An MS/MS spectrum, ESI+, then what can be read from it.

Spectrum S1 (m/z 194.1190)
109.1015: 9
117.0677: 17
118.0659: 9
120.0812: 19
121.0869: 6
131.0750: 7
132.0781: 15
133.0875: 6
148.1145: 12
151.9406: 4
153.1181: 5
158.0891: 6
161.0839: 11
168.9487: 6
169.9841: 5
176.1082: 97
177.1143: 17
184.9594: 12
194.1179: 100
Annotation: Ion formula C11H16NO2+; adduct and structure open. Retention 141 s.
Assigned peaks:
- 194.1179 precursor
- 176.1082 C11H14NO+
- 148.1145 C10H14N+
- 120.0812 C8H10N+
- 118.0659 C8H8N+
- 109.1015 C8H13+

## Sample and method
Organism: Mus musculus
Mass spectrometer: maXis
Treatment: poly I:C, Streptococcus
Material: fetal brain
Dataset: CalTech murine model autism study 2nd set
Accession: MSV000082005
